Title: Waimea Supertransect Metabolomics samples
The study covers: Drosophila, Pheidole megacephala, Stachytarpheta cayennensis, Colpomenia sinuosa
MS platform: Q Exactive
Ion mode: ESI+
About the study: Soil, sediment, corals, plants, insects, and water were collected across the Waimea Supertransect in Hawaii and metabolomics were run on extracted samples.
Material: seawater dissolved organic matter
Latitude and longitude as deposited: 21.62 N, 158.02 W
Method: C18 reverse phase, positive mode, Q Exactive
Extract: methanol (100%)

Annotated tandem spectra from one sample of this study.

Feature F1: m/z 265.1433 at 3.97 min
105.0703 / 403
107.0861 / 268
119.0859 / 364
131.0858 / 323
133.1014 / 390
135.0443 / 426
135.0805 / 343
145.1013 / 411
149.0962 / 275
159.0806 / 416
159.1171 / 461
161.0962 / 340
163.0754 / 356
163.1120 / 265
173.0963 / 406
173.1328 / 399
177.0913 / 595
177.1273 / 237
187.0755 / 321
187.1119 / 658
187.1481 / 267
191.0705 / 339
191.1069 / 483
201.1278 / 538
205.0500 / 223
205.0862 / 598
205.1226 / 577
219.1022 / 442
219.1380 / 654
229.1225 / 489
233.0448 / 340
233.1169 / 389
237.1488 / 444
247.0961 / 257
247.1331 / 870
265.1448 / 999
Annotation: Ion formula C15H21O4+; adduct and structure open.
Peaks: m/z 265.1448 precursor | m/z 247.1331 C15H19O3+ (H2O lost) | m/z 237.1488 C14H21O3+ (CO lost) | m/z 229.1225 C15H17O2+ (2 H2O lost) | m/z 219.1380 C14H19O2+ (CH2O2 lost) | m/z 219.1022 C13H15O3+ (C2H6O lost) | m/z 205.1226 C13H17O2+ (C2H4O2 lost) | m/z 205.0862 C12H13O3+ (C3H8O lost) | m/z 201.1278 C14H17O+ (CH2O2 + H2O lost) | m/z 191.1069 C12H15O2+ (C3H6O2 lost) | m/z 191.0705 C11H11O3+ (C4H10O lost) | m/z 187.1481 C14H19+ (CH2O4 lost) | m/z 187.1119 C13H15O+ (C2H6O3 lost) | m/z 187.0755 C12H11O2+ (C3H10O2 lost) | m/z 177.1273 C12H17O+ (C3H4O3 lost) | m/z 177.0913 C11H13O2+ (C4H8O2 lost) | m/z 173.1328 C13H17+ (C2H4O4 lost) | m/z 173.0963 C12H13O+ (C3H8O3 lost) | m/z 163.1120 C11H15O+ (C4H6O3 lost) | m/z 163.0754 C10H11O2+ (C5H10O2 lost) | m/z 161.0962 C11H13O+ (C4H8O3 lost) | m/z 159.1171 C12H15+ (C3H6O4 lost) | m/z 159.0806 C11H11O+ (C4H10O3 lost) | m/z 149.0962 C10H13O+ (C5H8O3 lost) | m/z 145.1013 C11H13+ (C4H8O4 lost) | m/z 135.0805 C9H11O+ (C6H10O3 lost) | m/z 135.0443 C8H7O2+ (C7H14O2 lost) | m/z 133.1014 C10H13+ (C5H8O4 lost) | m/z 131.0858 C10H11+ (C5H10O4 lost) | m/z 119.0859 C9H11+ (C6H10O4 lost) | m/z 107.0861 C8H11+ (C7H10O4 lost) | m/z 105.0703 C8H9+ (C7H12O4 lost)

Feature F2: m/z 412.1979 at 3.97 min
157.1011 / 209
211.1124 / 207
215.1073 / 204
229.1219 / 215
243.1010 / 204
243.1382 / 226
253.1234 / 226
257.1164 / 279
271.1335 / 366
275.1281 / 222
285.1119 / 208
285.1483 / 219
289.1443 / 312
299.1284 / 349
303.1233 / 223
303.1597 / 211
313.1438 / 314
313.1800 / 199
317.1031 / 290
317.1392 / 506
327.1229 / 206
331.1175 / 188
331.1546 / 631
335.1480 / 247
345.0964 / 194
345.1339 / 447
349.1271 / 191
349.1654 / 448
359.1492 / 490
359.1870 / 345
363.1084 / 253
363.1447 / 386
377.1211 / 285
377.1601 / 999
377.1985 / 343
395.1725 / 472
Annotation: C20H30NO8+; most likely C20H26O8 as [M+NH4]+. No structure assigned.
Peaks: m/z 395.1725 C20H27O8+ (NH3 lost) | m/z 377.1601 C20H25O7+ (H2O + NH3 lost) | m/z 363.1447 C19H23O7+ (CH7NO lost) | m/z 359.1492 C20H23O6+ (2 H2O + NH3 lost) | m/z 349.1654 C19H25O6+ (CH5NO2 lost) | m/z 345.1339 C19H21O6+ (CH9NO2 lost) | m/z 331.1546 C19H23O5+ (CH7NO3 lost) | m/z 331.1175 C18H19O6+ (C2H11NO2 lost) | m/z 327.1229 C19H19O5+ (CH11NO3 lost) | m/z 317.1392 C18H21O5+ (C2H9NO3 lost) | m/z 317.1031 C17H17O6+ (C3H13NO2 lost) | m/z 313.1438 C19H21O4+ (CH9NO4 lost) | m/z 303.1597 C18H23O4+ (C2H7NO4 lost) | m/z 303.1233 C17H19O5+ (C3H11NO3 lost) | m/z 299.1284 C18H19O4+ (C2H11NO4 lost) | m/z 289.1443 C17H21O4+ (C3H9NO4 lost) | m/z 285.1483 C18H21O3+ (C2H9NO5 lost) | m/z 285.1119 C17H17O4+ (C3H13NO4 lost) | m/z 275.1281 C16H19O4+ (C4H11NO4 lost) | m/z 271.1335 C17H19O3+ (C3H11NO5 lost) | m/z 253.1234 C17H17O2+ (C3H13NO6 lost) | m/z 243.1382 C16H19O2+ (C4H11NO6 lost) | m/z 215.1073 C14H15O2+ (C6H15NO6 lost) | m/z 211.1124 C15H15O+ | m/z 157.1011 C12H13+

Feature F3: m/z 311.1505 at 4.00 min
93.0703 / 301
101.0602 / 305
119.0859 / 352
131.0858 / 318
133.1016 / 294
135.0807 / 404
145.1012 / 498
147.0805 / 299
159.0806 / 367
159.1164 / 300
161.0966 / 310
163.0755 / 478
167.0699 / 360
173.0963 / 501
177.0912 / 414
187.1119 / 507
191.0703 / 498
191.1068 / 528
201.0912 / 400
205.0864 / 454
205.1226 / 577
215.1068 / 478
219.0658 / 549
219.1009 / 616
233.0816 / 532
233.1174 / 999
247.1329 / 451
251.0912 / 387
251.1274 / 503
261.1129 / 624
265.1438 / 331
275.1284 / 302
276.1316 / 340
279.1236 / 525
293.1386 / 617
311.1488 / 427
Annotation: C16H23O6+; most likely C16H22O6 as [M+H]+. No structure assigned.
Peaks: m/z 311.1488 precursor | m/z 293.1386 C16H21O5+ (H2O lost) | m/z 279.1236 C15H19O5+ (CH4O lost) | m/z 275.1284 C16H19O4+ (2 H2O lost) | m/z 265.1438 C15H21O4+ (CH2O2 lost) | m/z 261.1129 C15H17O4+ (CH6O2 lost) | m/z 251.0912 C13H15O5+ (C3H8O lost) | m/z 247.1329 C15H19O3+ (CH2O2 + H2O lost) | m/z 233.1174 C14H17O3+ (C2H6O3 lost) | m/z 233.0816 C13H13O4+ (C3H10O2 lost) | m/z 215.1068 C14H15O2+ (C2H8O4 lost) | m/z 205.1226 C13H17O2+ (C3H6O4 lost) | m/z 205.0864 C12H13O3+ (C4H10O3 lost) | m/z 201.0912 C13H13O2+ (C3H10O4 lost) | m/z 191.1068 C12H15O2+ (C4H8O4 lost) | m/z 191.0703 C11H11O3+ (C5H12O3 lost) | m/z 187.1119 C13H15O+ (C3H8O5 lost) | m/z 177.0912 C11H13O2+ (C5H10O4 lost) | m/z 173.0963 C12H13O+ (C4H10O5 lost) | m/z 163.0755 C10H11O2+ (C6H12O4 lost) | m/z 161.0966 C11H13O+ (C5H10O5 lost) | m/z 159.0806 C11H11O+ (C5H12O5 lost) | m/z 147.0805 C10H11O+ (C6H12O5 lost) | m/z 145.1012 C11H13+ (C5H10O6 lost) | m/z 135.0807 C9H11O+ (C7H12O5 lost) | m/z 133.1016 C10H13+ (C6H10O6 lost) | m/z 131.0858 C10H11+ (C6H12O6 lost) | m/z 119.0859 C9H11+ (C7H12O6 lost) | m/z 101.0602 C5H9O2+ | m/z 93.0703 C7H9+

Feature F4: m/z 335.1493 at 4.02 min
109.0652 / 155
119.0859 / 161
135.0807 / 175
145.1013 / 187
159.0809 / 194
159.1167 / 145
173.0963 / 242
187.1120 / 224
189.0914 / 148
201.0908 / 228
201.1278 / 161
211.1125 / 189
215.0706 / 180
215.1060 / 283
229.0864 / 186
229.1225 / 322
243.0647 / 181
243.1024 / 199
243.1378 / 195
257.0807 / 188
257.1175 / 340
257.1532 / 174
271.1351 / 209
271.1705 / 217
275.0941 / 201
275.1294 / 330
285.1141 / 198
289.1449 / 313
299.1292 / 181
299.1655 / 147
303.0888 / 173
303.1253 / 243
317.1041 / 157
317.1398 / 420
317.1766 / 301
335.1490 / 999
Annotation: Ion formula C18H23O6+; adduct and structure open.
Peaks: m/z 335.1490 precursor | m/z 317.1398 C18H21O5+ (H2O lost) | m/z 303.1253 C17H19O5+ (CH4O lost) | m/z 299.1292 C18H19O4+ (2 H2O lost) | m/z 289.1449 C17H21O4+ (CH2O2 lost) | m/z 285.1141 C17H17O4+ (CH6O2 lost) | m/z 275.1294 C16H19O4+ (C2H4O2 lost) | m/z 271.1351 C17H19O3+ (CH2O2 + H2O lost) | m/z 257.1175 C16H17O3+ (C2H6O3 lost) | m/z 257.0807 C15H13O4+ (C3H10O2 lost) | m/z 243.1378 C16H19O2+ (C2H4O4 lost) | m/z 243.1024 C15H15O3+ (C3H8O3 lost) | m/z 229.1225 C15H17O2+ (C3H6O4 lost) | m/z 229.0864 C14H13O3+ (C4H10O3 lost) | m/z 215.0706 C13H11O3+ (C5H12O3 lost) | m/z 211.1125 C15H15O+ (C3H8O5 lost) | m/z 201.1278 C14H17O+ (C4H6O5 lost) | m/z 201.0908 C13H13O2+ (C5H10O4 lost) | m/z 189.0914 C12H13O2+ (C6H10O4 lost) | m/z 187.1120 C13H15O+ (C5H8O5 lost) | m/z 173.0963 C12H13O+ (C6H10O5 lost) | m/z 159.1167 C12H15+ (C6H8O6 lost) | m/z 159.0809 C11H11O+ (C7H12O5 lost) | m/z 145.1013 C11H13+ (C7H10O6 lost) | m/z 135.0807 C9H11O+ | m/z 119.0859 C9H11+ | m/z 109.0652 C7H9O+

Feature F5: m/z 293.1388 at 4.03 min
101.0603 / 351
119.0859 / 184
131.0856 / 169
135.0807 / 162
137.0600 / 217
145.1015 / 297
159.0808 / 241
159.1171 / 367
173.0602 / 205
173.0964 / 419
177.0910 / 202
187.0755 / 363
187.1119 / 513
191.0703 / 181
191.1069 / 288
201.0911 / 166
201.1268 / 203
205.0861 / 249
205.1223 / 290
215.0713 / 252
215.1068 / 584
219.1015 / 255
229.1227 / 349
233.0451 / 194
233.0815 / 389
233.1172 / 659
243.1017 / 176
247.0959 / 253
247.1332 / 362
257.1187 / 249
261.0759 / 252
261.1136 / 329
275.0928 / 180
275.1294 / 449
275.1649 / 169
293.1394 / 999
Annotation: Ion formula C16H21O5+; adduct and structure open.
Peaks: m/z 293.1394 precursor | m/z 275.1294 C16H19O4+ (H2O lost) | m/z 261.1136 C15H17O4+ (CH4O lost) | m/z 257.1187 C16H17O3+ (2 H2O lost) | m/z 247.1332 C15H19O3+ (CH2O2 lost) | m/z 243.1017 C15H15O3+ (CH6O2 lost) | m/z 233.1172 C14H17O3+ (C2H4O2 lost) | m/z 233.0815 C13H13O4+ (C3H8O lost) | m/z 229.1227 C15H17O2+ (CH2O2 + H2O lost) | m/z 219.1015 C13H15O3+ (C3H6O2 lost) | m/z 215.1068 C14H15O2+ (C2H6O3 lost) | m/z 215.0713 C13H11O3+ (C3H10O2 lost) | m/z 205.1223 C13H17O2+ (C3H4O3 lost) | m/z 205.0861 C12H13O3+ (C4H8O2 lost) | m/z 201.0911 C13H13O2+ (C3H8O3 lost) | m/z 191.1069 C12H15O2+ (C4H6O3 lost) | m/z 191.0703 C11H11O3+ (C5H10O2 lost) | m/z 187.1119 C13H15O+ (C3H6O4 lost) | m/z 187.0755 C12H11O2+ (C4H10O3 lost) | m/z 177.0910 C11H13O2+ (C5H8O3 lost) | m/z 173.0964 C12H13O+ (C4H8O4 lost) | m/z 173.0602 C11H9O2+ (C5H12O3 lost) | m/z 159.1171 C12H15+ (C4H6O5 lost) | m/z 159.0808 C11H11O+ (C5H10O4 lost) | m/z 145.1015 C11H13+ (C5H8O5 lost) | m/z 137.0600 C8H9O2+ (C8H12O3 lost) | m/z 135.0807 C9H11O+ (C7H10O4 lost) | m/z 131.0856 C10H11+ (C6H10O5 lost) | m/z 119.0859 C9H11+ (C7H10O5 lost) | m/z 101.0603 C5H9O2+ (C11H12O3 lost)

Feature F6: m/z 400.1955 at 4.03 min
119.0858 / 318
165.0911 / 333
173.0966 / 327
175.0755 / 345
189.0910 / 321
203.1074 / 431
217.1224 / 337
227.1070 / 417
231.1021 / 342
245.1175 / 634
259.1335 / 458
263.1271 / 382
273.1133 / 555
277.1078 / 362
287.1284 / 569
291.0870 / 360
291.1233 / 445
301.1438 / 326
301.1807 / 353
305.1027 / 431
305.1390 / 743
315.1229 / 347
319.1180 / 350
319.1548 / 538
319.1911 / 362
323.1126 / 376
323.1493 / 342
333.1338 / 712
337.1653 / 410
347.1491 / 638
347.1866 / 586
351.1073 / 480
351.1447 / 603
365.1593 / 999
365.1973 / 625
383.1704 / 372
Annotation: C19H30NO8+; most likely C19H26O8 as [M+NH4]+. No structure assigned.
Peaks: m/z 383.1704 C19H27O8+ (NH3 lost) | m/z 365.1593 C19H25O7+ (H2O + NH3 lost) | m/z 351.1447 C18H23O7+ (CH7NO lost) | m/z 347.1491 C19H23O6+ (2 H2O + NH3 lost) | m/z 337.1653 C18H25O6+ (CH5NO2 lost) | m/z 333.1338 C18H21O6+ (CH9NO2 lost) | m/z 323.1493 C17H23O6+ (C2H7NO2 lost) | m/z 323.1126 C16H19O7+ (C3H11NO lost) | m/z 319.1548 C18H23O5+ (CH7NO3 lost) | m/z 319.1180 C17H19O6+ (C2H11NO2 lost) | m/z 315.1229 C18H19O5+ (CH11NO3 lost) | m/z 305.1390 C17H21O5+ (C2H9NO3 lost) | m/z 305.1027 C16H17O6+ (C3H13NO2 lost) | m/z 301.1438 C18H21O4+ (CH9NO4 lost) | m/z 291.1233 C16H19O5+ (C3H11NO3 lost) | m/z 287.1284 C17H19O4+ (C2H11NO4 lost) | m/z 273.1133 C16H17O4+ (C3H13NO4 lost) | m/z 259.1335 C16H19O3+ (C3H11NO5 lost) | m/z 217.1224 C14H17O2+ (C5H13NO6 lost) | m/z 203.1074 C13H15O2+ (C6H15NO6 lost) | m/z 189.0910 C12H13O2+ | m/z 175.0755 C11H11O2+ | m/z 173.0966 C12H13O+ | m/z 165.0911 C10H13O2+ | m/z 119.0858 C9H11+

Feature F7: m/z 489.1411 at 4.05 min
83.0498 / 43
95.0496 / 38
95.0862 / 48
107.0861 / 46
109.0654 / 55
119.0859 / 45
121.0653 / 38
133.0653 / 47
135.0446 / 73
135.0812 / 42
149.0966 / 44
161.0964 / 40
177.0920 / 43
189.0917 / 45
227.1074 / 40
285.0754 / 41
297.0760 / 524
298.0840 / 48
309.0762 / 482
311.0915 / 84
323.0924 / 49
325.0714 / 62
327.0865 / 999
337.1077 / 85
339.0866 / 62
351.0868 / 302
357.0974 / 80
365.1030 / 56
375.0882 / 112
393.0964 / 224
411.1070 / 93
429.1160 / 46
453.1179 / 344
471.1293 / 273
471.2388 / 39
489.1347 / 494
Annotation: C24H25O11+; most likely C24H24O11 as [M+H]+. No structure assigned. Class: Flavonoids.
Structure candidates for C24H24O11 [M+H]+, most likely first: COc1ccc(-c2cc(=O)c3c(O)cc(O)c(C4OC(COC(C)=O)C(O)C(O)C4O)c3o2)cc1 (in silico): 13% | none of these: 87%
Peaks: m/z 471.1293 C24H23O10+ (H2O lost) | m/z 453.1179 C24H21O9+ (2 H2O lost) | m/z 411.1070 C22H19O8+ (C2H6O3 lost) | m/z 393.0964 C22H17O7+ (C2H8O4 lost) | m/z 375.0882 C22H15O6+ (C2H10O5 lost) | m/z 365.1030 C21H17O6+ (C3H8O5 lost) | m/z 357.0974 C19H17O7+ (C5H8O4 lost) | m/z 351.0868 C20H15O6+ (C4H10O5 lost) | m/z 339.0866 C19H15O6+ (C5H10O5 lost) | m/z 337.1077 C20H17O5+ (C4H8O6 lost) | m/z 327.0865 C18H15O6+ (C6H10O5 lost) | m/z 325.0714 C18H13O6+ (C6H12O5 lost) | m/z 323.0924 C19H15O5+ (C5H10O6 lost) | m/z 311.0915 C18H15O5+ (C6H10O6 lost) | m/z 309.0762 C18H13O5+ (C6H12O6 lost) | m/z 297.0760 C17H13O5+ (C7H12O6 lost) | m/z 285.0754 C16H13O5+ | m/z 189.0917 C12H13O2+ | m/z 177.0920 C11H13O2+ | m/z 149.0966 C10H13O+ | m/z 135.0812 C9H11O+ | m/z 135.0446 C8H7O2+ | m/z 133.0653 C9H9O+ | m/z 119.0859 C9H11+ | m/z 109.0654 C7H9O+ | m/z 107.0861 C8H11+ | m/z 95.0862 C7H11+ | m/z 83.0498 C5H7O+

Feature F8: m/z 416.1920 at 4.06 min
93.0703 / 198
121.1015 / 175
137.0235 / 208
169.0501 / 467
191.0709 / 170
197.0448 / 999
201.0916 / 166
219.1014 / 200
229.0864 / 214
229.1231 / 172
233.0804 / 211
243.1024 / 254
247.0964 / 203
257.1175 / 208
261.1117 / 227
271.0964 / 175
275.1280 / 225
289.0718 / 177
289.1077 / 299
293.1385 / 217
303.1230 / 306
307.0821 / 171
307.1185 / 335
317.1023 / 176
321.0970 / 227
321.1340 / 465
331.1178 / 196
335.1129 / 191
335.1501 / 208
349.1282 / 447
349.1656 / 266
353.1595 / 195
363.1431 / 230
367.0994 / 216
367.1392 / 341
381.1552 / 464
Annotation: C19H30NO9+; most likely C19H26O9 as [M+NH4]+. No structure assigned.
Peaks: m/z 381.1552 C19H25O8+ (H2O + NH3 lost) | m/z 367.1392 C18H23O8+ (CH7NO lost) | m/z 353.1595 C18H25O7+ (CH5NO2 lost) | m/z 349.1282 C18H21O7+ (CH9NO2 lost) | m/z 335.1501 C18H23O6+ (CH7NO3 lost) | m/z 335.1129 C17H19O7+ (C2H11NO2 lost) | m/z 331.1178 C18H19O6+ (CH11NO3 lost) | m/z 321.1340 C17H21O6+ (C2H9NO3 lost) | m/z 321.0970 C16H17O7+ (C3H13NO2 lost) | m/z 317.1023 C17H17O6+ (C2H13NO3 lost) | m/z 307.1185 C16H19O6+ (C3H11NO3 lost) | m/z 303.1230 C17H19O5+ (C2H11NO4 lost) | m/z 293.1385 C16H21O5+ (C3H9NO4 lost) | m/z 289.1077 C16H17O5+ (C3H13NO4 lost) | m/z 275.1280 C16H19O4+ (C3H11NO5 lost) | m/z 271.0964 C16H15O4+ (C3H15NO5 lost) | m/z 257.1175 C16H17O3+ (C3H13NO6 lost) | m/z 219.1014 C13H15O3+ (C6H15NO6 lost) | m/z 201.0916 C13H13O2+ | m/z 197.0448 C9H9O5+ | m/z 191.0709 C11H11O3+ | m/z 169.0501 C8H9O4+ | m/z 137.0235 C7H5O3+ | m/z 121.1015 C9H13+ | m/z 93.0703 C7H9+

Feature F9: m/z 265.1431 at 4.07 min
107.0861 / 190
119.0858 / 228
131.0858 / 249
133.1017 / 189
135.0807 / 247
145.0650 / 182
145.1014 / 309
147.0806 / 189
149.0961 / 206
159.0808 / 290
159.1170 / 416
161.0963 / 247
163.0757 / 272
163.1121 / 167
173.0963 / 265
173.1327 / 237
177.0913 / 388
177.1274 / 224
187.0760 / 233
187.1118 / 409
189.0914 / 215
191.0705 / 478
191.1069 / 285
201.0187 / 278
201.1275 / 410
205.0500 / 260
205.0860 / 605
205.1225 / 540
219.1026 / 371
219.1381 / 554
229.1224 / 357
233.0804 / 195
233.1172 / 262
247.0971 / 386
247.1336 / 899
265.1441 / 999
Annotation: Ion formula C15H21O4+; adduct and structure open.
Peaks: m/z 265.1441 precursor | m/z 247.1336 C15H19O3+ (H2O lost) | m/z 233.1172 C14H17O3+ (CH4O lost) | m/z 229.1224 C15H17O2+ (2 H2O lost) | m/z 219.1381 C14H19O2+ (CH2O2 lost) | m/z 219.1026 C13H15O3+ (C2H6O lost) | m/z 205.1225 C13H17O2+ (C2H4O2 lost) | m/z 205.0860 C12H13O3+ (C3H8O lost) | m/z 201.1275 C14H17O+ (CH2O2 + H2O lost) | m/z 191.1069 C12H15O2+ (C3H6O2 lost) | m/z 191.0705 C11H11O3+ (C4H10O lost) | m/z 189.0914 C12H13O2+ (C3H8O2 lost) | m/z 187.1118 C13H15O+ (C2H6O3 lost) | m/z 187.0760 C12H11O2+ (C3H10O2 lost) | m/z 177.1274 C12H17O+ (C3H4O3 lost) | m/z 177.0913 C11H13O2+ (C4H8O2 lost) | m/z 173.1327 C13H17+ (C2H4O4 lost) | m/z 173.0963 C12H13O+ (C3H8O3 lost) | m/z 163.1121 C11H15O+ (C4H6O3 lost) | m/z 163.0757 C10H11O2+ (C5H10O2 lost) | m/z 161.0963 C11H13O+ (C4H8O3 lost) | m/z 159.1170 C12H15+ (C3H6O4 lost) | m/z 159.0808 C11H11O+ (C4H10O3 lost) | m/z 149.0961 C10H13O+ (C5H8O3 lost) | m/z 147.0806 C10H11O+ (C5H10O3 lost) | m/z 145.1014 C11H13+ (C4H8O4 lost) | m/z 145.0650 C10H9O+ (C5H12O3 lost) | m/z 135.0807 C9H11O+ (C6H10O3 lost) | m/z 133.1017 C10H13+ (C5H8O4 lost) | m/z 131.0858 C10H11+ (C5H10O4 lost) | m/z 119.0858 C9H11+ (C6H10O4 lost) | m/z 107.0861 C8H11+ (C7H10O4 lost)

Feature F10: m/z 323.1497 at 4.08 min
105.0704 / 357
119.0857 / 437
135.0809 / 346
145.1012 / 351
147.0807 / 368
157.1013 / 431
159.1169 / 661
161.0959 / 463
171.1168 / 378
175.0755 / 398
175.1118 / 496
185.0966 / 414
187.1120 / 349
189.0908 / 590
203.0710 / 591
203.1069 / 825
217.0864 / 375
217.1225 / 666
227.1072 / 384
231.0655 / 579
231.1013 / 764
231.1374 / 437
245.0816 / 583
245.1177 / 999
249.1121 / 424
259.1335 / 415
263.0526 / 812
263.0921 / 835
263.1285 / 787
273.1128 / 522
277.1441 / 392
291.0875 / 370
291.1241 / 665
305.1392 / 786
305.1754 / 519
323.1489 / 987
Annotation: Ion formula C17H23O6+; adduct and structure open.
Peaks: m/z 323.1489 precursor | m/z 305.1392 C17H21O5+ (H2O lost) | m/z 291.1241 C16H19O5+ (CH4O lost) | m/z 277.1441 C16H21O4+ (CH2O2 lost) | m/z 273.1128 C16H17O4+ (CH6O2 lost) | m/z 263.1285 C15H19O4+ (C2H4O2 lost) | m/z 263.0921 C14H15O5+ (C3H8O lost) | m/z 259.1335 C16H19O3+ (CH2O2 + H2O lost) | m/z 249.1121 C14H17O4+ (C3H6O2 lost) | m/z 245.1177 C15H17O3+ (C2H6O3 lost) | m/z 245.0816 C14H13O4+ (C3H10O2 lost) | m/z 231.1013 C14H15O3+ (C3H8O3 lost) | m/z 227.1072 C15H15O2+ (C2H8O4 lost) | m/z 217.1225 C14H17O2+ (C3H6O4 lost) | m/z 217.0864 C13H13O3+ (C4H10O3 lost) | m/z 203.1069 C13H15O2+ (C4H8O4 lost) | m/z 203.0710 C12H11O3+ (C5H12O3 lost) | m/z 189.0908 C12H13O2+ (C5H10O4 lost) | m/z 187.1120 C13H15O+ (C4H8O5 lost) | m/z 185.0966 C13H13O+ (C4H10O5 lost) | m/z 175.1118 C12H15O+ (C5H8O5 lost) | m/z 175.0755 C11H11O2+ (C6H12O4 lost) | m/z 171.1168 C13H15+ (C4H8O6 lost) | m/z 161.0959 C11H13O+ (C6H10O5 lost) | m/z 159.1169 C12H15+ (C5H8O6 lost) | m/z 157.1013 C12H13+ (C5H10O6 lost) | m/z 147.0807 C10H11O+ (C7H12O5 lost) | m/z 145.1012 C11H13+ (C6H10O6 lost) | m/z 135.0809 C9H11O+ (C8H12O5 lost) | m/z 119.0857 C9H11+ | m/z 105.0704 C8H9+

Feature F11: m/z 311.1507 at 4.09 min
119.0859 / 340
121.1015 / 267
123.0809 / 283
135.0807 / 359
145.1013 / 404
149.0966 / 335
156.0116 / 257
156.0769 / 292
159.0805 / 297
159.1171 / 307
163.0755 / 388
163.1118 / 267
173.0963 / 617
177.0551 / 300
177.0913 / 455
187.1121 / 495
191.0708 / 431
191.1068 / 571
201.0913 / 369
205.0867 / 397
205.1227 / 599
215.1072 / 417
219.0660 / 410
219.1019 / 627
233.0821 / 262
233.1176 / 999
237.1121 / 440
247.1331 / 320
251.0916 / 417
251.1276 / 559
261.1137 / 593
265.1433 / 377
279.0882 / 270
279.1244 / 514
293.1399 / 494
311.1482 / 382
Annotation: C16H23O6+; most likely C16H22O6 as [M+H]+. No structure assigned.
Peaks: m/z 311.1482 precursor | m/z 293.1399 C16H21O5+ (H2O lost) | m/z 279.1244 C15H19O5+ (CH4O lost) | m/z 265.1433 C15H21O4+ (CH2O2 lost) | m/z 261.1137 C15H17O4+ (CH6O2 lost) | m/z 251.1276 C14H19O4+ (C2H4O2 lost) | m/z 251.0916 C13H15O5+ (C3H8O lost) | m/z 247.1331 C15H19O3+ (CH2O2 + H2O lost) | m/z 237.1121 C13H17O4+ (C3H6O2 lost) | m/z 233.1176 C14H17O3+ (C2H6O3 lost) | m/z 233.0821 C13H13O4+ (C3H10O2 lost) | m/z 219.1019 C13H15O3+ (C3H8O3 lost) | m/z 215.1072 C14H15O2+ (C2H8O4 lost) | m/z 205.1227 C13H17O2+ (C3H6O4 lost) | m/z 205.0867 C12H13O3+ (C4H10O3 lost) | m/z 201.0913 C13H13O2+ (C3H10O4 lost) | m/z 191.1068 C12H15O2+ (C4H8O4 lost) | m/z 191.0708 C11H11O3+ (C5H12O3 lost) | m/z 187.1121 C13H15O+ (C3H8O5 lost) | m/z 177.0913 C11H13O2+ (C5H10O4 lost) | m/z 177.0551 C10H9O3+ (C6H14O3 lost) | m/z 173.0963 C12H13O+ (C4H10O5 lost) | m/z 163.1118 C11H15O+ (C5H8O5 lost) | m/z 163.0755 C10H11O2+ (C6H12O4 lost) | m/z 159.1171 C12H15+ (C4H8O6 lost) | m/z 159.0805 C11H11O+ (C5H12O5 lost) | m/z 149.0966 C10H13O+ (C6H10O5 lost) | m/z 145.1013 C11H13+ (C5H10O6 lost) | m/z 135.0807 C9H11O+ (C7H12O5 lost) | m/z 123.0809 C8H11O+ (C8H12O5 lost) | m/z 121.1015 C9H13+ (C7H10O6 lost) | m/z 119.0859 C9H11+ (C7H12O6 lost)

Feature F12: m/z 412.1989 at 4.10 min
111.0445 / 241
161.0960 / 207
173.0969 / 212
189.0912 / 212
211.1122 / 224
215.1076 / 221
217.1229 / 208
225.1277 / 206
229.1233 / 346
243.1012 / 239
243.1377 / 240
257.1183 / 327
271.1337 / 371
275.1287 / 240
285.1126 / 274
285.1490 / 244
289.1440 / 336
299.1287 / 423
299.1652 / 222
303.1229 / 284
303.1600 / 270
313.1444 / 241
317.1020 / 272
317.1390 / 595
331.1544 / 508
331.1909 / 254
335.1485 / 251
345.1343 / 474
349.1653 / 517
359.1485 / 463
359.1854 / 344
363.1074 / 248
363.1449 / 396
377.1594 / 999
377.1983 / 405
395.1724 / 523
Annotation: C20H30NO8+; most likely C20H26O8 as [M+NH4]+. No structure assigned.
Peaks: m/z 395.1724 C20H27O8+ (NH3 lost) | m/z 377.1594 C20H25O7+ (H2O + NH3 lost) | m/z 363.1449 C19H23O7+ (CH7NO lost) | m/z 359.1485 C20H23O6+ (2 H2O + NH3 lost) | m/z 349.1653 C19H25O6+ (CH5NO2 lost) | m/z 345.1343 C19H21O6+ (CH9NO2 lost) | m/z 335.1485 C18H23O6+ (C2H7NO2 lost) | m/z 331.1544 C19H23O5+ (CH7NO3 lost) | m/z 317.1390 C18H21O5+ (C2H9NO3 lost) | m/z 317.1020 C17H17O6+ (C3H13NO2 lost) | m/z 313.1444 C19H21O4+ (CH9NO4 lost) | m/z 303.1600 C18H23O4+ (C2H7NO4 lost) | m/z 303.1229 C17H19O5+ (C3H11NO3 lost) | m/z 299.1652 C19H23O3+ (CH7NO5 lost) | m/z 299.1287 C18H19O4+ (C2H11NO4 lost) | m/z 289.1440 C17H21O4+ (C3H9NO4 lost) | m/z 285.1490 C18H21O3+ (C2H9NO5 lost) | m/z 285.1126 C17H17O4+ (C3H13NO4 lost) | m/z 275.1287 C16H19O4+ (C4H11NO4 lost) | m/z 271.1337 C17H19O3+ (C3H11NO5 lost) | m/z 243.1377 C16H19O2+ (C4H11NO6 lost) | m/z 229.1233 C15H17O2+ (C5H13NO6 lost) | m/z 225.1277 C16H17O+ (C4H13NO7 lost) | m/z 217.1229 C14H17O2+ (C6H13NO6 lost) | m/z 215.1076 C14H15O2+ (C6H15NO6 lost) | m/z 211.1122 C15H15O+ | m/z 189.0912 C12H13O2+ | m/z 173.0969 C12H13O+ | m/z 161.0960 C11H13O+ | m/z 111.0445 C6H7O2+

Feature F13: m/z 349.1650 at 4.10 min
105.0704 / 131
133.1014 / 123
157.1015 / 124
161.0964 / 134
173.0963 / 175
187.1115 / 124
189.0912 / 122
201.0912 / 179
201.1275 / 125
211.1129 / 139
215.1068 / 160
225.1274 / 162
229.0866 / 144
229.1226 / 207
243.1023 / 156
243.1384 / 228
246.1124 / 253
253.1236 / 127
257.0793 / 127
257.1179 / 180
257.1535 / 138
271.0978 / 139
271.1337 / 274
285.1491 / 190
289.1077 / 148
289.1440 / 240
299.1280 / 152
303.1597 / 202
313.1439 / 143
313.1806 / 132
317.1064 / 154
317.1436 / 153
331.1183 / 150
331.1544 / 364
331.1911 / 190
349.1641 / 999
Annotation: Ion formula C19H25O6+; adduct and structure open.
Peaks: m/z 349.1641 precursor | m/z 331.1544 C19H23O5+ (H2O lost) | m/z 313.1439 C19H21O4+ (2 H2O lost) | m/z 303.1597 C18H23O4+ (CH2O2 lost) | m/z 299.1280 C18H19O4+ (CH6O2 lost) | m/z 289.1440 C17H21O4+ (C2H4O2 lost) | m/z 289.1077 C16H17O5+ (C3H8O lost) | m/z 285.1491 C18H21O3+ (CH2O2 + H2O lost) | m/z 271.1337 C17H19O3+ (C2H6O3 lost) | m/z 271.0978 C16H15O4+ (C3H10O2 lost) | m/z 257.1535 C17H21O2+ (C2H4O4 lost) | m/z 257.1179 C16H17O3+ (C3H8O3 lost) | m/z 253.1236 C17H17O2+ (C2H8O4 lost) | m/z 243.1384 C16H19O2+ (C3H6O4 lost) | m/z 243.1023 C15H15O3+ (C4H10O3 lost) | m/z 229.1226 C15H17O2+ (C4H8O4 lost) | m/z 229.0866 C14H13O3+ (C5H12O3 lost) | m/z 225.1274 C16H17O+ (C3H8O5 lost) | m/z 215.1068 C14H15O2+ (C5H10O4 lost) | m/z 211.1129 C15H15O+ (C4H10O5 lost) | m/z 201.1275 C14H17O+ (C5H8O5 lost) | m/z 201.0912 C13H13O2+ (C6H12O4 lost) | m/z 189.0912 C12H13O2+ (C7H12O4 lost) | m/z 187.1115 C13H15O+ (C6H10O5 lost) | m/z 173.0963 C12H13O+ (C7H12O5 lost) | m/z 161.0964 C11H13O+ (C8H12O5 lost) | m/z 157.1015 C12H13+ (C7H12O6 lost) | m/z 133.1014 C10H13+ | m/z 105.0704 C8H9+

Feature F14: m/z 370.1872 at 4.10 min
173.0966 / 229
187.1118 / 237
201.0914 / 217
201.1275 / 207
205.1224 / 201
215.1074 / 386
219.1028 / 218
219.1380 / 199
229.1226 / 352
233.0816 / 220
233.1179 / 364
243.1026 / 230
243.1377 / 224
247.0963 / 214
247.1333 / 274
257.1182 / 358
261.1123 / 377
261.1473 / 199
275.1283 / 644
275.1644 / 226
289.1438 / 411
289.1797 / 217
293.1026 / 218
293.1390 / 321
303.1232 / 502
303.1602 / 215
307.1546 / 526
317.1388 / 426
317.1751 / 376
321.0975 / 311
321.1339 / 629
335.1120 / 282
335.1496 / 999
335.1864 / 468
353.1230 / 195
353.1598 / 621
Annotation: C18H28NO7+; most likely C18H24O7 as [M+NH4]+. No structure assigned.
Peaks: m/z 353.1598 C18H25O7+ (NH3 lost) | m/z 335.1496 C18H23O6+ (H2O + NH3 lost) | m/z 321.1339 C17H21O6+ (CH7NO lost) | m/z 317.1388 C18H21O5+ (2 H2O + NH3 lost) | m/z 307.1546 C17H23O5+ (CH5NO2 lost) | m/z 303.1232 C17H19O5+ (CH9NO2 lost) | m/z 293.1390 C16H21O5+ (C2H7NO2 lost) | m/z 293.1026 C15H17O6+ (C3H11NO lost) | m/z 289.1438 C17H21O4+ (CH7NO3 lost) | m/z 275.1644 C17H23O3+ (CH5NO4 lost) | m/z 275.1283 C16H19O4+ (C2H9NO3 lost) | m/z 261.1123 C15H17O4+ (C3H11NO3 lost) | m/z 257.1182 C16H17O3+ (C2H11NO4 lost) | m/z 247.1333 C15H19O3+ (C3H9NO4 lost) | m/z 243.1377 C16H19O2+ (C2H9NO5 lost) | m/z 243.1026 C15H15O3+ (C3H13NO4 lost) | m/z 233.1179 C14H17O3+ (C4H11NO4 lost) | m/z 229.1226 C15H17O2+ (C3H11NO5 lost) | m/z 219.1380 C14H19O2+ (C4H9NO5 lost) | m/z 219.1028 C13H15O3+ (C5H13NO4 lost) | m/z 205.1224 C13H17O2+ (C5H11NO5 lost) | m/z 201.1275 C14H17O+ (C4H11NO6 lost) | m/z 201.0914 C13H13O2+ (C5H15NO5 lost) | m/z 187.1118 C13H15O+ (C5H13NO6 lost) | m/z 173.0966 C12H13O+ (C6H15NO6 lost)

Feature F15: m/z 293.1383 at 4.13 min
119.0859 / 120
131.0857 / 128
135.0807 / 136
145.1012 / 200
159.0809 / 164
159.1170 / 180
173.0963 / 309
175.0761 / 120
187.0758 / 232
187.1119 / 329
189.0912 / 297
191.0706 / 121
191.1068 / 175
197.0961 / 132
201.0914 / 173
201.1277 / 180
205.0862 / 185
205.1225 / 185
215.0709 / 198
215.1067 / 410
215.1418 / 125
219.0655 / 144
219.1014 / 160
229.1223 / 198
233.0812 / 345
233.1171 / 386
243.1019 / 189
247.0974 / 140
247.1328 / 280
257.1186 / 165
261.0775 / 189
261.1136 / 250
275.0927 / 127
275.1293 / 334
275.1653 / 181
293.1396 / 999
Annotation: Ion formula C16H21O5+; adduct and structure open.
Peaks: m/z 293.1396 precursor | m/z 275.1293 C16H19O4+ (H2O lost) | m/z 261.1136 C15H17O4+ (CH4O lost) | m/z 257.1186 C16H17O3+ (2 H2O lost) | m/z 247.1328 C15H19O3+ (CH2O2 lost) | m/z 247.0974 C14H15O4+ (C2H6O lost) | m/z 243.1019 C15H15O3+ (CH6O2 lost) | m/z 233.1171 C14H17O3+ (C2H4O2 lost) | m/z 233.0812 C13H13O4+ (C3H8O lost) | m/z 229.1223 C15H17O2+ (CH2O2 + H2O lost) | m/z 219.1014 C13H15O3+ (C3H6O2 lost) | m/z 219.0655 C12H11O4+ (C4H10O lost) | m/z 215.1067 C14H15O2+ (C2H6O3 lost) | m/z 215.0709 C13H11O3+ (C3H10O2 lost) | m/z 205.1225 C13H17O2+ (C3H4O3 lost) | m/z 205.0862 C12H13O3+ (C4H8O2 lost) | m/z 201.1277 C14H17O+ (C2H4O4 lost) | m/z 201.0914 C13H13O2+ (C3H8O3 lost) | m/z 197.0961 C14H13O+ (C2H8O4 lost) | m/z 191.1068 C12H15O2+ (C4H6O3 lost) | m/z 191.0706 C11H11O3+ (C5H10O2 lost) | m/z 189.0912 C12H13O2+ (C4H8O3 lost) | m/z 187.1119 C13H15O+ (C3H6O4 lost) | m/z 187.0758 C12H11O2+ (C4H10O3 lost) | m/z 175.0761 C11H11O2+ (C5H10O3 lost) | m/z 173.0963 C12H13O+ (C4H8O4 lost) | m/z 159.1170 C12H15+ (C4H6O5 lost) | m/z 159.0809 C11H11O+ (C5H10O4 lost) | m/z 145.1012 C11H13+ (C5H8O5 lost) | m/z 135.0807 C9H11O+ (C7H10O4 lost) | m/z 131.0857 C10H11+ (C6H10O5 lost) | m/z 119.0859 C9H11+ (C7H10O5 lost)

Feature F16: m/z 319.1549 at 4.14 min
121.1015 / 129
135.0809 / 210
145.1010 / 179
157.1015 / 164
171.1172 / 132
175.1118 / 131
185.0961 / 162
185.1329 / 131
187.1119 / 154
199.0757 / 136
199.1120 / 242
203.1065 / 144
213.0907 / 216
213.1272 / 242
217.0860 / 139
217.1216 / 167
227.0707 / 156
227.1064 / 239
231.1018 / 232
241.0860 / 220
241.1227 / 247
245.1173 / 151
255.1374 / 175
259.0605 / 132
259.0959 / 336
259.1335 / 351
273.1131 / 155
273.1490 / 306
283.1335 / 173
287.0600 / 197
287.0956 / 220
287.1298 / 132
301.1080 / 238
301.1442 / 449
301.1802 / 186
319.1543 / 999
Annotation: Ion formula C18H23O5+; adduct and structure open.
Peaks: m/z 319.1543 precursor | m/z 301.1442 C18H21O4+ (H2O lost) | m/z 287.1298 C17H19O4+ (CH4O lost) | m/z 283.1335 C18H19O3+ (2 H2O lost) | m/z 273.1490 C17H21O3+ (CH2O2 lost) | m/z 273.1131 C16H17O4+ (C2H6O lost) | m/z 259.1335 C16H19O3+ (C2H4O2 lost) | m/z 245.1173 C15H17O3+ (C3H6O2 lost) | m/z 241.1227 C16H17O2+ (C2H6O3 lost) | m/z 241.0860 C15H13O3+ (C3H10O2 lost) | m/z 231.1018 C14H15O3+ (C4H8O2 lost) | m/z 227.1064 C15H15O2+ (C3H8O3 lost) | m/z 217.0860 C13H13O3+ (C5H10O2 lost) | m/z 213.1272 C15H17O+ (C3H6O4 lost) | m/z 203.1065 C13H15O2+ (C5H8O3 lost) | m/z 199.1120 C14H15O+ (C4H8O4 lost) | m/z 199.0757 C13H11O2+ (C5H12O3 lost) | m/z 187.1119 C13H15O+ (C5H8O4 lost) | m/z 185.1329 C14H17+ (C4H6O5 lost) | m/z 185.0961 C13H13O+ (C5H10O4 lost) | m/z 175.1118 C12H15O+ (C6H8O4 lost) | m/z 171.1172 C13H15+ (C5H8O5 lost) | m/z 157.1015 C12H13+ (C6H10O5 lost) | m/z 145.1010 C11H13+ (C7H10O5 lost) | m/z 135.0809 C9H11O+ (C9H12O4 lost) | m/z 121.1015 C9H13+ (C9H10O5 lost)

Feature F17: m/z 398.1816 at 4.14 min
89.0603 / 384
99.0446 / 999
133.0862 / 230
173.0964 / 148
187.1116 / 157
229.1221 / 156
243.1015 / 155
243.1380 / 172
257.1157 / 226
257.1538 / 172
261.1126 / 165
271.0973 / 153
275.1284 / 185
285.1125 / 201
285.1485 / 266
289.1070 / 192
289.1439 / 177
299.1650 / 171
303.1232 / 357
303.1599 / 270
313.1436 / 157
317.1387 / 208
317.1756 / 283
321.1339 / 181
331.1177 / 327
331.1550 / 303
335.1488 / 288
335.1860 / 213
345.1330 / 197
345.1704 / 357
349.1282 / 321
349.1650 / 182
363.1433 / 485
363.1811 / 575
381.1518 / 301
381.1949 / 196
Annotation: C19H28NO8+; most likely C19H24O8 as [M+NH4]+. No structure assigned.
Peaks: m/z 349.1282 C18H21O7+ (CH7NO lost) | m/z 345.1330 C19H21O6+ (2 H2O + NH3 lost) | m/z 335.1488 C18H23O6+ (CH5NO2 lost) | m/z 331.1177 C18H19O6+ (CH9NO2 lost) | m/z 321.1339 C17H21O6+ (C2H7NO2 lost) | m/z 317.1387 C18H21O5+ (CH7NO3 lost) | m/z 303.1599 C18H23O4+ (CH5NO4 lost) | m/z 303.1232 C17H19O5+ (C2H9NO3 lost) | m/z 289.1439 C17H21O4+ (C2H7NO4 lost) | m/z 289.1070 C16H17O5+ (C3H11NO3 lost) | m/z 285.1485 C18H21O3+ (CH7NO5 lost) | m/z 285.1125 C17H17O4+ (C2H11NO4 lost) | m/z 275.1284 C16H19O4+ (C3H9NO4 lost) | m/z 271.0973 C16H15O4+ (C3H13NO4 lost) | m/z 261.1126 C15H17O4+ (C4H11NO4 lost) | m/z 257.1538 C17H21O2+ (C2H7NO6 lost) | m/z 243.1380 C16H19O2+ (C3H9NO6 lost) | m/z 229.1221 C15H17O2+ (C4H11NO6 lost) | m/z 187.1116 C13H15O+ | m/z 173.0964 C12H13O+ | m/z 133.0862 C6H13O3+ | m/z 99.0446 C5H7O2+ | m/z 89.0603 C4H9O2+

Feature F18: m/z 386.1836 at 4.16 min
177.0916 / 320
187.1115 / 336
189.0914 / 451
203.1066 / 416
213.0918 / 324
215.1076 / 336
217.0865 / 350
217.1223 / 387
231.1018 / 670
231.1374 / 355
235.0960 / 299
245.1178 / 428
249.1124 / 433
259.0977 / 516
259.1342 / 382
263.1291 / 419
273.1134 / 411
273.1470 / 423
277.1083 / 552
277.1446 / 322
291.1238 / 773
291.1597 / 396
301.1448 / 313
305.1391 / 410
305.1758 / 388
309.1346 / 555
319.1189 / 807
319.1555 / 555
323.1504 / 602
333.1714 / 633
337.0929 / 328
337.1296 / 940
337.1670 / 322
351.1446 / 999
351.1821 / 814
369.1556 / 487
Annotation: C18H28NO8+; most likely C18H24O8 as [M+NH4]+. No structure assigned.
Peaks: m/z 369.1556 C18H25O8+ (NH3 lost) | m/z 351.1446 C18H23O7+ (H2O + NH3 lost) | m/z 337.1296 C17H21O7+ (CH7NO lost) | m/z 323.1504 C17H23O6+ (CH5NO2 lost) | m/z 319.1189 C17H19O6+ (CH9NO2 lost) | m/z 309.1346 C16H21O6+ (C2H7NO2 lost) | m/z 305.1391 C17H21O5+ (CH7NO3 lost) | m/z 291.1597 C17H23O4+ (CH5NO4 lost) | m/z 291.1238 C16H19O5+ (C2H9NO3 lost) | m/z 277.1446 C16H21O4+ (C2H7NO4 lost) | m/z 277.1083 C15H17O5+ (C3H11NO3 lost) | m/z 273.1134 C16H17O4+ (C2H11NO4 lost) | m/z 263.1291 C15H19O4+ (C3H9NO4 lost) | m/z 259.1342 C16H19O3+ (C2H9NO5 lost) | m/z 259.0977 C15H15O4+ (C3H13NO4 lost) | m/z 249.1124 C14H17O4+ (C4H11NO4 lost) | m/z 245.1178 C15H17O3+ (C3H11NO5 lost) | m/z 217.1223 C14H17O2+ (C4H11NO6 lost) | m/z 203.1066 C13H15O2+ (C5H13NO6 lost) | m/z 189.0914 C12H13O2+ (C6H15NO6 lost) | m/z 187.1115 C13H15O+ (C5H13NO7 lost) | m/z 177.0916 C11H13O2+
